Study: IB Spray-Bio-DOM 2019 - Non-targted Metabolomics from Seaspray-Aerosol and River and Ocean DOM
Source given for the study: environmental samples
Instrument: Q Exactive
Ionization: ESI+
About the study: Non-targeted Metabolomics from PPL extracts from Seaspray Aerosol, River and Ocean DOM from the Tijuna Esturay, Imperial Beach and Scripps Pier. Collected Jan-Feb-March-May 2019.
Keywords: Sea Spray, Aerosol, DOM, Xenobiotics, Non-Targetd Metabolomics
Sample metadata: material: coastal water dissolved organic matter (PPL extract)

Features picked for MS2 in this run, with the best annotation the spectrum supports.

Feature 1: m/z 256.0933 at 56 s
256.0945 999 C10H14N3O5+ (precursor)
196.0721 543 C8H10N3O3+ (loss of C2H4O2)
210.0879 354 C9H12N3O3+ (loss of CH2O2)
89.0599 154 C4H9O2+
133.0862 115
239.1497 104
150.0663 77 C7H8N3O+
126.0552 76 C6H8NO2+
238.1100 56
164.0829 44 C8H10N3O+ (loss of C2H4O4)
Assignment: Ion formula probably C10H14N3O5+.

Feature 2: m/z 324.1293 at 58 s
324.1295 999 C12H22NO9+ (precursor)
248.1132 687 C10H18NO6+ (loss of C2H4O3)
204.0869 329 C8H14NO5+
278.1243 233 C11H20NO7+ (loss of CH2O2)
176.0921 228 C7H14NO4+
264.1448 220
146.0814 193 C6H12NO3+
100.0757 145 C5H10NO+
204.1237 110 C9H18NO4+
306.1144 99
Assignment: Likely formula C12H21NO9 ([M+H]+, ion C12H22NO9+).

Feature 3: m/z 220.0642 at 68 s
88.0395 999 C3H6NO2+
130.0501 952 C5H8NO3+ (loss of C3H6OS)
84.0446 305 C4H6NO+
112.0394 72 C5H6NO2+
Assignment: Likely formula C8H13NO4S ([M+H]+, ion C8H14NO4S+).
Chance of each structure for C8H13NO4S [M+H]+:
- 13% N-acetylalliin, C=CCS(=O)CC(NC(C)=O)C(=O)O
- 87% other

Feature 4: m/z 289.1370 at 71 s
145.0722 999 C4H9N4O2+
133.0722 739
157.0722 376 C5H9N4O2+
116.0456 265 C3H6N3O2+
217.1048 237 C6H13N6O3+ (loss of C2H4N2O)
114.0664 236 C4H8N3O+
102.0663 185 C3H8N3O+
188.0780 126 C5H10N5O3+
90.0665 125
200.0783 103 C6H10N5O3+ (loss of C2H7N3O)
Assignment: The ion is C8H17N8O4+.

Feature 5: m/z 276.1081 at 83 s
138.0552 999 C7H8NO2+
85.0287 358 C4H5O2+
144.0659 216 C6H10NO3+
126.0552 183 C6H8NO2+
168.0658 153 C8H10NO3+
186.0766 120 C8H12NO4+ (loss of C3H6O3)
126.0915 101 C7H12NO+
117.0548 94 C5H9O3+
99.0442 83 C5H7O2+
115.0392 82 C5H7O3+
Assignment: The ion is C11H18NO7+. Class: Organooxygen compounds.

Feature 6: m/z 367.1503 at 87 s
230.0816 999 C13H12NO3+
229.0976 619 C13H13N2O2+
144.0810 564 C10H10N+
247.1082 559 C13H15N2O3+
188.0708 433 C11H10NO2+
156.0811 421 C11H10N+
367.1509 420 C17H23N2O7+ (precursor)
202.0864 371 C12H12NO2+
184.0760 339 C12H10NO+
332.1134 302 C17H18NO6+ (loss of H2O + NH3)
Assignment: Ion C17H23N2O7+; neutral C17H22N2O7, RDBE 8; structure open.

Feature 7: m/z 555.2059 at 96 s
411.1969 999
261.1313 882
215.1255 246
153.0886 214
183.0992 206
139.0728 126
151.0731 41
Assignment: Unknown.

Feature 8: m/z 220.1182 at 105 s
90.0551 999 C3H8NO2+
202.1075 397 C9H16NO4+ (loss of H2O)
220.1179 352 C9H18NO5+ (precursor)
184.0971 290 C9H14NO3+ (loss of 2 H2O)
116.0344 175 C4H6NO3+
124.0759 143 C7H10NO+ (loss of C2H8O4)
142.0864 87 C7H12NO2+ (loss of C2H6O3)
85.0650 86 C5H9O+
103.0755 79 C5H11O2+
156.1023 78 C8H14NO2+ (loss of CH2O2 + H2O)
Assignment: [M+H]+, C9H17NO5, CC(C)(CO)C(O)C(=O)NCCC(=O)O, pantothenic acid [level 2]

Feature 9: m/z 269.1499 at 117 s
269.1500 999 C13H21N2O4+ (precursor)
101.0599 352 C5H9O2+
169.0975 210 C8H13N2O2+
89.0599 177 C4H9O2+
83.0495 107 C5H7O+
145.0862 83 C7H13O3+
127.0756 45 C7H11O2+
163.0970 38 C7H15O4+
107.0704 32 C4H11O3+
87.0443 31 C4H7O2+
Assignment: Ion formula probably C13H21N2O4+.

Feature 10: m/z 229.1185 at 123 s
197.0923 999 C9H13N2O3+ (loss of CH4O)
179.0817 603 C9H11N2O2+ (loss of CH6O2)
229.1192 465 C10H17N2O4+ (precursor)
151.0868 163 C8H11N2O+ (loss of C2H6O3)
99.0443 74 C5H7O2+
84.0809 56 C5H10N+
116.0706 49 C5H10NO2+
183.1490 45
100.0476 45
183.1127 41 C9H15N2O2+ (loss of CH2O2)
Assignment: Likely formula C10H16N2O4 ([M+H]+, ion C10H17N2O4+).
Chance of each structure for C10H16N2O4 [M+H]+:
- 31% Ophiocoramide, COC(C)C1NC(=O)C2(O)CCCN2C1=O
- 3% COC1=C(NC=CO)CC(O)(CO)CC1=N (in silico)
- 66% other

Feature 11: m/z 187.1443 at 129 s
145.1338 999 C7H17N2O+ (loss of C2H2O)
128.1071 805 C7H14NO+ (loss of C2H5NO)
86.0966 617 C5H12N+
187.1437 258 C9H19N2O2+ (precursor)
114.0915 99 C6H12NO+ (loss of C3H7NO)
131.1180 71 C6H15N2O+ (loss of C3H4O)
Assignment: N-(5-acetamidopentyl)acetamide, C9H18N2O2, [M+H]+, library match (level 2). SMILES CC(=O)NCCCCCNC(C)=O

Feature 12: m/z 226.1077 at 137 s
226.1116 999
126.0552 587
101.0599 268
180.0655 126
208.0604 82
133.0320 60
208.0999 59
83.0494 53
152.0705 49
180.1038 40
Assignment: No confident match or formula.

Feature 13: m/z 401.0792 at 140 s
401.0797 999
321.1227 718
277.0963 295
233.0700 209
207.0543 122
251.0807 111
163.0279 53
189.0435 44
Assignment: Unknown.

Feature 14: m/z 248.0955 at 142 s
231.0689 999 C10H15O4S+ (loss of NH3)
107.0493 828 C7H7O+
171.0654 622 C8H11O4+ (loss of C2H7NS)
135.0442 448 C8H7O2+
153.0549 329 C8H9O3+ (loss of C2H9NOS)
83.0494 174 C5H7O+
125.0599 169 C7H9O2+
79.0545 147 C6H7+
248.0943 133 C10H18NO4S+ (precursor)
95.0493 101 C6H7O+
Assignment: Ion formula probably C10H18NO4S+.

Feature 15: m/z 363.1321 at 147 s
89.0599 999 C4H9O2+
133.0861 632
283.1756 620 C12H27O7+ (loss of SO3)
177.1124 195 C8H17O4+
195.1228 44 C8H19O5+
239.1494 42 C10H23O6+
Assignment: The ion is C12H27O10S+. This ion alone may not settle the call.

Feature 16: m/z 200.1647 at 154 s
123.1170 999 C9H15+ (loss of C2H7NO2)
200.1647 393 C11H22NO2+ (precursor)
165.1277 170 C11H17O+ (loss of H2O + NH3)
121.1014 125 C9H13+ (loss of C2H9NO2)
147.1170 107 C11H15+ (loss of 2 H2O + NH3)
154.0863 71
81.0701 56 C6H9+
140.0706 54
183.1381 50 C11H19O2+ (loss of NH3)
128.9509 40
Assignment: The ion is C11H22NO2+.

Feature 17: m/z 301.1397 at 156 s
172.0971 999 C8H14NO3+
137.0600 973 C8H9O2+
130.0501 907 C5H8NO3+
84.0446 852 C4H6NO+
129.0660 532 C5H9N2O2+
109.0650 468 C7H9O+
154.0865 453 C8H12NO2+
127.0755 369 C7H11O2+
147.0766 306 C5H11N2O3+
155.0706 267 C8H11O3+
Assignment: The ion is C13H21N2O6+. Class: Carboxylic acids and derivatives.

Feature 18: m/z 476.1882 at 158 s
138.0552 999 C7H8NO2+
148.0606 493 C5H10NO4+
301.1399 383 C13H21N2O6+
168.0658 320 C8H10NO3+
186.0763 240 C8H12NO4+
144.0658 216 C6H10NO3+
329.1350 191 C14H21N2O7+
126.0552 146 C6H8NO2+
116.0708 95 C5H10NO2+
130.0502 85 C5H8NO3+
Assignment: (anNAM)-Ae, C19H29N3O11, [M+H]+, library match (level 2). SMILES CC(=O)NC1C2OCC(O2)C(O)C1OC(C)C(=O)NC(C)C(=O)NC(CCC(=O)O)C(=O)O

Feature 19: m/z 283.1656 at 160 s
283.1656 999 C14H23N2O4+ (precursor)
183.1130 188 C9H15N2O2+
83.0606 112 C4H7N2+
101.0599 54 C5H9O2+
89.0598 20
265.1192 13
265.1556 10 C14H21N2O3+ (loss of H2O)
133.0858 8
Assignment: Ion formula probably C14H23N2O4+.
Chance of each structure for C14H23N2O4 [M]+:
- 16% Cc1n(CCCCC(=O)O)cc[n+]1CCCCC(=O)O (in silico)
- 84% other

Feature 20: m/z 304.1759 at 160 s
304.1781 999 C14H26NO6+ (precursor)
85.0286 518 C4H5O2+
143.0705 336 C7H11O3+
125.0598 275 C7H9O2+
146.0813 205 C6H12NO3+
262.1652 191 C12H24NO5+ (loss of C2H2O)
245.1024 145 C11H17O6+ (loss of C3H9N)
161.0811 141 C7H13O4+
227.0916 129 C11H15O5+ (loss of C3H11NO)
154.0976 126
Assignment: Level 3: CAR 7:1;O2 | C14H25NO6 | [M+H]+.

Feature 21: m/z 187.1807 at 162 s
86.0966 999 C5H12N+
187.1807 697 C10H23N2O+ (precursor)
170.1542 494 C10H20NO+ (loss of NH3)
159.0208 279
103.1231 91 C5H15N2+ (loss of C5H8O)
85.0650 91 C5H9O+
81.0701 72 C6H9+
123.0806 57
114.0916 55 C6H12NO+ (loss of C4H11N)
95.0857 52 C7H11+ (loss of C3H12N2O)
Assignment: Likely formula C10H22N2O ([M+H]+, ion C10H23N2O+).
Chance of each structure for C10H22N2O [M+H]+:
- 6% C5:0 Cadaverine, CCCCC(=O)NCCCCCN (in silico)
- 5% N-(5-aminopentyl)-3-methylbutanamide, CC(C)CC(=O)NCCCCCN (in silico)
- 89% other

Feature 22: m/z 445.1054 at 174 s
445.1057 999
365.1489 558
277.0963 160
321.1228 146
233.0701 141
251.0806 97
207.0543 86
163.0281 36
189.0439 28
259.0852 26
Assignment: Unknown.

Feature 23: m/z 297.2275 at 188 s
149.1175 999 C7H17O3+
131.1069 386 C7H15O2+
117.0912 290 C6H13O2+
89.0599 98 C4H9O2+
103.0755 82 C5H11O2+
103.0391 45 C4H7O3+
Assignment: The ion is C14H33O6+.

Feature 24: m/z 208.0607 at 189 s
162.0551 999 C9H8NO2+ (loss of CH2O2)
208.0606 166 C10H10NO4+ (precursor)
115.0755 44
Assignment: Likely formula C10H9NO4 ([M+H]+, ion C10H10NO4+).

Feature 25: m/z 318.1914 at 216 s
318.1928 999 C15H28NO6+ (precursor)
175.0967 710 C8H15O4+
85.0286 658 C4H5O2+
157.0862 338 C8H13O3+
259.1176 218 C12H19O6+ (loss of C3H9N)
83.0858 178 C6H11+
111.0806 168 C7H11O+
139.0755 123 C8H11O2+
144.1021 63 C7H14NO2+
99.0442 50 C5H7O2+
Assignment: The ion is C15H28NO6+. Class: Fatty Acyls.

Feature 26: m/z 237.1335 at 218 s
117.0911 999 C6H13O2+
103.0391 930 C4H7O3+
103.0754 490 C5H11O2+
147.1017 325 C7H15O3+ (loss of C3H6O3)
89.0598 250 C4H9O2+
87.0442 199 C4H7O2+
131.0704 57 C6H11O3+
Assignment: The ion is C10H21O6+.

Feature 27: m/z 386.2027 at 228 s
99.0442 999 C5H7O2+
87.0443 344 C4H7O2+
117.0548 283 C5H9O3+
323.1706 206 C14H27O8+ (loss of CH5NO2)
89.0599 180 C4H9O2+
161.0813 168 C7H13O4+
103.0391 124 C4H7O3+
103.0755 123 C5H11O2+
133.0862 119
305.1609 102 C14H25O7+ (loss of CH7NO3)
Assignment: Likely formula C15H28O10 ([M+NH4]+, ion C15H32NO10+).

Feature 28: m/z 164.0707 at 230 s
164.0707 999 C9H10NO2+ (precursor)
146.0602 225 C9H8NO+ (loss of H2O)
122.0601 105 C7H8NO+ (loss of C2H2O)
110.0602 37 C6H8NO+ (loss of C3H2O)
136.0758 35 C8H10NO+ (loss of CO)
118.0653 13 C8H8N+ (loss of CH2O2)
128.0495 9 C9H6N+ (loss of 2 H2O)
Assignment: Likely formula C9H9NO2 ([M+H]+, ion C9H10NO2+).
Chance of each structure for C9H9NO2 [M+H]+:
- 30% O=C1CCc2cc(O)ccc2N1
- 17% 5-hydroxy-3,4-dihydro-2(1h)-quinolinone, O=C1CCc2c(O)cccc2N1
- 17% 7-Hydroxy-3,4-dihydrocarbostyril, O=C1CCc2ccc(O)cc2N1
- 4% O=C1CCc2cccc(O)c2N1
- 32% other

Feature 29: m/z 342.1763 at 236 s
117.0548 999 C5H9O3+
89.0599 243 C4H9O2+
103.0391 221 C4H7O3+
103.0755 127 C5H11O2+
133.0861 104
177.1125 100 C8H17O4+
161.0812 65 C7H13O4+
87.0442 53 C4H7O2+
116.0709 50
86.0966 42
Assignment: The ion is C13H28NO9+.

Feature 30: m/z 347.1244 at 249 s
347.1248 999 C17H19N2O6+ (precursor)
301.1187 271 C16H17N2O4+ (loss of CH2O2)
287.1033 266 C15H15N2O4+ (loss of C2H4O2)
241.0979 231 C14H13N2O2+
226.0870 173 C14H12NO2+
166.0502 132 C8H8NO3+
268.0976 129 C16H14NO3+ (loss of CH5NO3)
182.0816 126 C9H12NO3+
269.0930 122 C15H13N2O3+ (loss of C2H6O3)
138.0552 118 C7H8NO2+
Assignment: Likely formula C17H18N2O6 ([M+H]+, ion C17H19N2O6+).

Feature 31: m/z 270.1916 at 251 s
103.0756 999 C5H11O2+
147.1018 477 C7H15O3+
87.0443 136 C4H7O2+
206.1392 124 C9H20NO4+ (loss of C2H8O2)
86.0603 98
207.1227 60 C9H19O5+ (loss of C2H9NO)
Assignment: Likely formula C11H24O6 ([M+NH4]+, ion C11H28NO6+).
Chance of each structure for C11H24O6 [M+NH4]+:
- 33% 1,1-dimethoxy-2-[2-[2-(2-methoxyethoxy)ethoxy]ethoxy]ethane, COCCOCCOCCOCC(OC)OC
- 31% 2,5,8,11,14-Pentaoxahexadecan-16-ol, COCCOCCOCCOCCOCCO
- 36% other

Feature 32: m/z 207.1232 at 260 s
117.0548 999 C5H9O3+ (loss of C4H10O2)
103.0755 587 C5H11O2+
103.0392 454 C4H7O3+
87.0443 119 C4H7O2+
131.1069 112 C7H15O2+ (loss of C2H4O3)
89.0598 89 C4H9O2+
161.0963 89
119.0857 81
149.0965 80
87.0807 73 C5H11O+
Assignment: Likely formula C9H18O5 ([M+H]+, ion C9H19O5+).

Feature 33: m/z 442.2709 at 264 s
206.1181 999 C12H16NO2+
442.2715 717 C25H36N3O4+ (precursor)
205.1341 185 C12H17N2O+
107.0494 153 C7H7O+
126.1280 114 C8H16N+
277.1918 89 C16H25N2O2+
220.1339 88 C13H18NO2+
127.1314 86
425.2445 81 C25H33N2O4+ (loss of NH3)
276.2076 78 C16H26N3O+
Assignment: Likely formula C25H35N3O4 ([M+H]+, ion C25H36N3O4+). Class: Phenols.
Chance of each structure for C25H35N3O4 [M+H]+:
- 16% NCCCCN(CCCNC(=O)CCc1ccc(O)cc1)C(=O)CCc1ccc(O)cc1 (in silico)
- 6% O=C(CCc1ccc(O)cc1)NCCCCNCCCNC(=O)CCc1ccc(O)cc1 (in silico)
- 78% other

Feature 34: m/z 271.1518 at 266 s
165.0887 999 C8H14NaO2+
271.1521 370 C12H24NaO5+ (precursor)
195.0993 222 C9H16NaO3+ (loss of C3H8O2)
116.0708 96
Assignment: Likely formula C12H24O5 ([M+Na]+, ion C12H24NaO5+). This ion alone may not settle the call.

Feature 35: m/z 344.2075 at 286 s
344.2082 999 C17H30NO6+ (precursor)
85.0287 579 C4H5O2+
95.0857 355 C7H11+
119.0857 297 C9H11+
239.1283 289 C13H19O4+
165.0914 268 C10H13O2+
137.0963 257 C9H13O+
147.0807 189 C10H11O+
103.0755 187 C5H11O2+
285.1337 126 C14H21O6+ (loss of C3H9N)
Assignment: Lipid: CAR 10:2;O2 (C17H29NO6, [M+H]+).

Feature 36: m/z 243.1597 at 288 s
161.1329 999 C12H17+ (loss of CH6O4)
225.1489 441 C13H21O3+ (loss of H2O)
179.1434 423 C12H19O+ (loss of CH2O2 + H2O)
119.0858 369 C9H11+
121.1014 296 C9H13+
207.1384 184 C13H19O2+ (loss of 2 H2O)
105.0701 170 C8H9+
95.0857 131 C7H11+
140.1436 96
179.1075 88
Assignment: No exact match. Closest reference: Dodecanedioic acid, O=C(O)CCCCCCCCCCC(=O)O ([M+H]+ 231.1591), shifted by +12.0000 (+C). Likely C13H22O4, observed as [M+H]+. The formula is firmer than the structure.

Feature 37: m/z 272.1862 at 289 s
85.0287 999 C4H5O2+
272.1869 563 C14H26NO4+ (precursor)
213.1126 283 C11H17O4+ (loss of C3H9N)
111.0807 127 C7H11O+
212.1649 100 C12H22NO2+ (loss of C2H4O2)
237.1130 67
129.0913 58 C7H13O2+
254.1750 52 C14H24NO3+ (loss of H2O)
255.1231 49
95.0857 48 C7H11+
Assignment: Lipid: CAR 7:1 (C14H25NO4, [M+H]+).

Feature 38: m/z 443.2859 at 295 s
89.0600 999 C4H9O2+
133.0862 659
99.0807 334 C6H11O+
87.0443 138 C4H7O2+
177.1126 137 C8H17O4+
81.0702 103 C6H9+
195.1232 94 C8H19O5+
443.2882 85 C20H43O10+ (precursor)
143.1071 83 C8H15O2+
151.0969 55 C6H15O4+
Assignment: Likely formula C20H42O10 ([M+H]+, ion C20H43O10+). Class: Organooxygen compounds.
Chance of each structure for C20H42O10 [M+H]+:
- 8% CCC(CO)(COCCOCCOCCO)COCCOCCOCCOCCO (in silico)
- 7% CCC(COCCOCCO)(COCCOCCO)COCCOCCOCCO
- 4% CCC(O)COCCOCCOCCOCCOCCOCCOCCOCCO
- 3% OCCOCCOCCOCCOCCCCC(O)COCCOCCOCCO (in silico)
- 78% other
